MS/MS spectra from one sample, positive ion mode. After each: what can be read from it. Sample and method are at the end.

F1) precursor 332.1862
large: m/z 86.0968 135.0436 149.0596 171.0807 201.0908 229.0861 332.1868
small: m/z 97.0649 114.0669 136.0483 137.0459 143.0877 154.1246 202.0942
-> Ion formula C19H26NO4+; adduct and structure open. Class: Benzodioxoles. Retention 4.7 min.

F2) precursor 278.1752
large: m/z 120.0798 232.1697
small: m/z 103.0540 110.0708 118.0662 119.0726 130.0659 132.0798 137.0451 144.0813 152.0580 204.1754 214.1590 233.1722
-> Fragments: 232.1697 C15H22NO+, 214.1590 C15H20N+, 130.0659 C9H8N+, 120.0798 C8H10N+. Ion C16H24NO3+, likely [M+H]+ of C16H23NO3; structure open. Class: Carboxylic acids and derivatives. Retention 4.4 min.
Chance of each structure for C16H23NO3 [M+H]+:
0.18 CCCCCC(=O)CNC(Cc1ccccc1)C(=O)O (in silico)
0.82 other

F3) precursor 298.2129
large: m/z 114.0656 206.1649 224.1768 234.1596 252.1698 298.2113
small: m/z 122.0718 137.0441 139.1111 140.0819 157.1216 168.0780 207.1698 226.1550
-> Ion C15H28N3O3+, likely [M+H]+ of C15H27N3O3; structure open. Retention 4.4 min.

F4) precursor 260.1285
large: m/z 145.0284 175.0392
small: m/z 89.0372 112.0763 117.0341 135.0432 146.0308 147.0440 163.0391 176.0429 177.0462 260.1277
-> [M+H]+ of Ilepcimide (C15H17NO3); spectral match. O=C(C=Cc1ccc2c(c1)OCO2)N1CCCCC1 A positional isomer or stereoisomer could give the same spectrum. (Cinnamic acids and derivatives). Retention 5.5 min.

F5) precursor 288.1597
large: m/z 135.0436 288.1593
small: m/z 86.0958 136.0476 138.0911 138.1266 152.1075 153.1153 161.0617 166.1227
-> Characteristic ions: 135.0436 methylenedioxybenzyl or methoxybenzoyl. Piperanine, C17H21NO3, [M+H]+, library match (level 2). SMILES O=C(C=CCCc1ccc2c(c1)OCO2)N1CCCCC1 Isomers are not excluded. Class: Benzodioxoles. Retention 5.9 min.

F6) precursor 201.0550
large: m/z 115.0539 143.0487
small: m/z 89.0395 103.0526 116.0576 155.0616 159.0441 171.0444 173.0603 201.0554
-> Fragment formulas: 171.0444 C11H7O2+, 143.0487 C10H7O+, 115.0539 C9H7+. Ion formula C12H9O3+; adduct and structure open. Class: Benzodioxoles. Retention 6.1 min.

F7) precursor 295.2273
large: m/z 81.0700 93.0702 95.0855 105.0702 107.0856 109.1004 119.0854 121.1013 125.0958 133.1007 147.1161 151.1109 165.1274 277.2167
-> Fragments: 277.2167 C18H29O2+, 109.1004 C8H13+. Ion formula C18H31O3+; adduct and structure open. Retention 6.4 min.

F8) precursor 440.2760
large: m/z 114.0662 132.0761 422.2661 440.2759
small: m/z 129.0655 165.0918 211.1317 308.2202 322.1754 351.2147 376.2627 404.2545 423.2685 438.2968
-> Assigned ions: 422.2661 C22H36N3O5+, 322.1754 C16H24N3O4+, 132.0761 C4H10N3O2+, 114.0662 C4H8N3O+. Best formula C22H37N3O6 as [M+H]+; not identified further. Retention 4.9 min.

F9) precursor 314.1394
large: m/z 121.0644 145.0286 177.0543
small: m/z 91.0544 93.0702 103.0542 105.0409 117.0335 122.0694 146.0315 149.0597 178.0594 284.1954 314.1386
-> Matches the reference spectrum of feruloyltyramine. Formula C18H19NO4, ion [M+H]+, structure COc1cc(C=CC(=O)NCCc2ccc(O)cc2)ccc1O. No standard was run, so an isomer is possible. Belongs to Benzenoids > Phenols. Retention 4.3 min.

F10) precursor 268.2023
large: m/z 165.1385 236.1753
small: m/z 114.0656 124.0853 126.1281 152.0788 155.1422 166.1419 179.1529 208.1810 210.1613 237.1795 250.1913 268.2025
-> Ion C14H26N3O2+, likely [M+H]+ of C14H25N3O2; structure open. Retention 4.8 min.

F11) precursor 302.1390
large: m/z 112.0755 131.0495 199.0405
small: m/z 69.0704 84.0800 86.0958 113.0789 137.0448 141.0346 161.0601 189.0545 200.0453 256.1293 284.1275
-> C17H19NO4, [M+H]+, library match (level 2). SMILES O=C(C1OC1C=Cc1ccc2c(c1)OCO2)N1CCCCC1. Belongs to Organoheterocyclic compounds / Benzodioxoles. Retention 4.5 min.

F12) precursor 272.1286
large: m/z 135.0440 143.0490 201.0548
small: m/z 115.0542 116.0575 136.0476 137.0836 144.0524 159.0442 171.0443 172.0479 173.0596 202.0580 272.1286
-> Level 2: Piperyline | C16H17NO3 | [M+H]+ | O=C(C=CC=Cc1ccc2c(c1)OCO2)N1CCCC1 No standard was run, so an isomer is possible. Class: Benzodioxoles. Retention 5.6 min.

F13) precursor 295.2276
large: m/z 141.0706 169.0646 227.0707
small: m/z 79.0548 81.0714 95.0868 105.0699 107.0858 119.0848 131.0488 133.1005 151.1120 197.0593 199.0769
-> Ion formula C18H31O3+; adduct and structure open. Retention 6.3 min.

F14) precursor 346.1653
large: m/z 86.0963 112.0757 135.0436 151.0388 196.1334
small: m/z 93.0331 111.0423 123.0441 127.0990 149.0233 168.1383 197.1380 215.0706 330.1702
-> Ion formula C19H24NO5+; adduct and structure open. Retention 4.7 min.

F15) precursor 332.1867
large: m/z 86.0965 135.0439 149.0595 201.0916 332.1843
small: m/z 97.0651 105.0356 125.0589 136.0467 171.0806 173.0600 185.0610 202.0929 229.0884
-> Ion formula C19H26NO4+; adduct and structure open. Class: Benzodioxoles. Retention 5.8 min.

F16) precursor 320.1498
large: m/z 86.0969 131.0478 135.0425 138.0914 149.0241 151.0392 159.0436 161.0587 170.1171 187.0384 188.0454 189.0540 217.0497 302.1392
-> Ion formula C17H22NO5+; adduct and structure open. Class: Benzodioxoles. Retention 4.3 min.

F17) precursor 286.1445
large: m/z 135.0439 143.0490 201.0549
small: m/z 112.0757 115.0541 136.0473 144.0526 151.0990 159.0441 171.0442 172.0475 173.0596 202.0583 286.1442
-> Putatively Piperine (C17H19NO3, [M+H]+): O=C(C=CC=Cc1ccc2c(c1)OCO2)N1CCCCC1. (Alkaloids and derivatives). Retention 6.0 min.

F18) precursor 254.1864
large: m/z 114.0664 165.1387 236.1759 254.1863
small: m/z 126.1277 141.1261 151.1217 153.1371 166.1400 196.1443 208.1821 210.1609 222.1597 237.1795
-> Ion C13H24N3O2+, likely [M+H]+ of C13H23N3O2; structure open. Retention 4.3 min.

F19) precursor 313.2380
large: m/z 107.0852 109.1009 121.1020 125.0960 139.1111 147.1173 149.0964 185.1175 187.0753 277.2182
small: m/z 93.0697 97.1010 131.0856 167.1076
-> Ion formula C18H33O4+; adduct and structure open. Retention 6.2 min.

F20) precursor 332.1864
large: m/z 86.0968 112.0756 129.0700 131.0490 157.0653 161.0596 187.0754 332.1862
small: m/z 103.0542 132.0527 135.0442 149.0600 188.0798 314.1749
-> Peaks explained: 187.0754 C12H11O2+, 131.0490 C9H7O+. Ion formula C19H26NO4+; adduct and structure open. Class: Benzodioxoles. Retention 5.9 min.

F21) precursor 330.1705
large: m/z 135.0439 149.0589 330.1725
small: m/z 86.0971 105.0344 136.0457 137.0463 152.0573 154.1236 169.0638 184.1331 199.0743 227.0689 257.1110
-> Ion formula C19H24NO4+; adduct and structure open. Class: Benzodioxoles. Retention 4.8 min.

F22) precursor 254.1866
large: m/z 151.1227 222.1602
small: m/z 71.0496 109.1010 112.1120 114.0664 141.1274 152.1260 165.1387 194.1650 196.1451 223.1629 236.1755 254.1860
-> Ion C13H24N3O2+, likely [M+H]+ of C13H23N3O2; structure open. Retention 4.4 min.

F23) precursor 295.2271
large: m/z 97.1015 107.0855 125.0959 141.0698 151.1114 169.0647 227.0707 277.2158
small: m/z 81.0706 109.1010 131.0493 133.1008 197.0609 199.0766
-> Fragments: 141.0698 C11H9+, 125.0959 C8H13O+, 97.1015 C7H13+. Ion formula C18H31O3+; adduct and structure open. Retention 6.1 min.

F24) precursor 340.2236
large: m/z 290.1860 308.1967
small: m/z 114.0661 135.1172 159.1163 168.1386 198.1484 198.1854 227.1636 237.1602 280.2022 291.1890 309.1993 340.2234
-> Ion formula probably C17H30N3O4+. Retention 4.4 min.

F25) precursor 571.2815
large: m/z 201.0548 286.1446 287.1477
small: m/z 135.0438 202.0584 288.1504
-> Assigned ions: 286.1446 C17H20NO3+, 201.0548 C12H9O3+. Ion formula C34H39N2O6+; adduct and structure open. Class: Benzodioxoles. Retention 6.0 min.

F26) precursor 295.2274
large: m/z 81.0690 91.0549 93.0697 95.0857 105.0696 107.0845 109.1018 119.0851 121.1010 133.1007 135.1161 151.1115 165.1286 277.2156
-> Fragments: 277.2156 C18H29O2+, 151.1115 C10H15O+, 93.0697 C7H9+. Ion formula C18H31O3+; adduct and structure open. Class: Fatty Acyls. Retention 5.2 min.

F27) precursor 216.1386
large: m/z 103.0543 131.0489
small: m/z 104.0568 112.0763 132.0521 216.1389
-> Assigned ions: 131.0489 C9H7O+, 103.0543 C8H7+. Ion formula C14H18NO+; adduct and structure open. Class: Cinnamic acids and derivatives. Retention 5.6 min.

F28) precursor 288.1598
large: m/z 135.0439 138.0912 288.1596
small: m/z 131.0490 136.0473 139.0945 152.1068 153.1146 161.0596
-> [M+H]+ of Piperanine (C17H21NO3); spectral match. O=C(C=CCCc1ccc2c(c1)OCO2)N1CCCCC1 Regioisomers cannot be ruled out by MS2. (Organoheterocyclic compounds > Benzodioxoles). Retention 6.0 min.

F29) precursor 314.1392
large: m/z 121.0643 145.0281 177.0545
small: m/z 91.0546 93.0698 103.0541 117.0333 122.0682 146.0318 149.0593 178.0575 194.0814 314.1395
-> Putatively feruloyltyramine (C18H19NO4, [M+H]+): COc1cc(C=CC(=O)NCCc2ccc(O)cc2)ccc1O Stereochemistry is not determined. (Phenols). Retention 4.4 min.

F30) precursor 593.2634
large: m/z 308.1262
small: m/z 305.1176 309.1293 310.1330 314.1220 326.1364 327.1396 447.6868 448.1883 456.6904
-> Peaks explained: 326.1364 C17H21NNaO4+, 308.1262 C17H19NNaO3+. Ion formula C34H38N2NaO6+; adduct and structure open. Retention 6.1 min.

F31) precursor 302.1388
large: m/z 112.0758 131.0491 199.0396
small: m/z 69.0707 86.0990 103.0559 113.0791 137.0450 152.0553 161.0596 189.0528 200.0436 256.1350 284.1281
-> Level 2: C17H19NO4 | [M+H]+ | O=C(C1OC1C=Cc1ccc2c(c1)OCO2)N1CCCCC1. (Organoheterocyclic compounds / Benzodioxoles). Retention 4.8 min.

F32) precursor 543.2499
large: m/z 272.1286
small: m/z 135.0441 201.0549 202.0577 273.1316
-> Fragments: 272.1286 C16H18NO3+, 201.0549 C12H9O3+, 135.0441 C8H7O2+. Ion formula C32H35N2O6+; adduct and structure open. Class: Benzodioxoles. Retention 5.6 min.

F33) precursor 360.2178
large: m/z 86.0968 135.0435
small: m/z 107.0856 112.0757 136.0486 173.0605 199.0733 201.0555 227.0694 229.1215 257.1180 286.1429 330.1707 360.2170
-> Ion formula C21H30NO4+; adduct and structure open. Class: Benzodioxoles. Retention 5.4 min.

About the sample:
Source given for the study: food metagenome
Instrument: maXis
Extract: ethanol
Method: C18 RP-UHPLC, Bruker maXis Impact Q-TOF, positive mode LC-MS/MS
Material: food and beverage
Study: Global Foodomics dataset 3500
